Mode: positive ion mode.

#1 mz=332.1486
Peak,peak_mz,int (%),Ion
1,150.063,11,
2,149.060,100,C9H9O2+
3,128.954,12,
4,105.034,9,C7H5O+ benzoyl
5,80.948,4,
Which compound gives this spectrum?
Best structure, with high confidence: Diethylene glycol dibenzoate, O=C(OCCOCCOC(=O)c1ccccc1)c1ccccc1 (C18H18O5, [M+NH4]+). Estimated probability 0.96. tR 5.0 min.
Structure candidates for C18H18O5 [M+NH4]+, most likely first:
  Diethylene glycol dibenzoate, O=C(OCCOCCOC(=O)c1ccccc1)c1ccccc1: 0.96
  none of these: 0.04

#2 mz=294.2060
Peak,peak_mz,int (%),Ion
1,222.120,16,
2,221.117,100,C13H17O3+ (C4H11N lost)
3,204.110,7,
4,203.106,42,
5,179.106,7,C11H15O2+
6,175.112,8,C12H15O+
7,165.054,16,C9H9O3+
8,162.099,4,
9,161.096,36,C11H13O+
10,158.964,6,
11,90.977,17,
12,80.948,6,
13,57.071,25,C4H9+
Which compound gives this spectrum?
The ion is C17H28NO3+. Estimated probability 1.00. tR 5.5 min.

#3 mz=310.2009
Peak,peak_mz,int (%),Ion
1,294.177,24,
2,293.174,100,C17H25O4+ (NH3 lost)
3,268.300,8,
4,237.112,15,C13H17O4+ (C4H11N lost)
5,219.102,5,
6,209.116,4,
7,158.964,5,
8,149.132,6,C11H17+
9,107.967,10,
10,106.951,10,
11,97.102,10,C7H13+
12,96.922,8,
13,90.977,12,
14,85.102,5,C6H13+
15,83.086,5,C6H11+
16,80.948,6,
17,71.086,4,C5H11+
18,69.070,9,C5H9+
19,60.045,6,C2H6NO+
20,57.071,13,C4H9+
What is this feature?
The ion is C17H28NO4+. Estimated probability 1.00. tR 5.6 min.

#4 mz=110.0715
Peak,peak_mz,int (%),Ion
1,110.071,100,C5H8N3+ (precursor)
2,108.056,1,
3,98.008,1,
4,97.010,17,
5,96.069,2,
6,96.056,2,C4H6N3+ (CH2 lost)
7,95.061,1,
8,94.066,3,
9,93.045,5,C5H5N2+ (NH3 lost)
10,89.002,3,
11,88.005,20,
12,87.005,5,
13,84.081,1,
14,83.061,6,C4H7N2+ (HCN lost)
15,82.066,1,
16,82.053,1,
17,81.045,2,C4H5N2+ (CH3N lost)
18,71.061,2,C3H7N2+ (C2HN lost)
19,70.066,20,C4H8N+ (CN2 lost)
20,70.029,1,
21,69.045,22,C3H5N2+ (C2H3N lost)
22,68.050,14,C4H6N+ (CH2N2 lost)
23,58.053,1,
24,56.050,1,C3H6N+ (C2H2N2 lost)
What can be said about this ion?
The ion is C5H8N3+. Estimated probability 1.00. tR 7.3 min.

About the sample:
Organism or sample type: Homo sapiens
Instrument: Q Exactive
Sample: material: blood plasma
Data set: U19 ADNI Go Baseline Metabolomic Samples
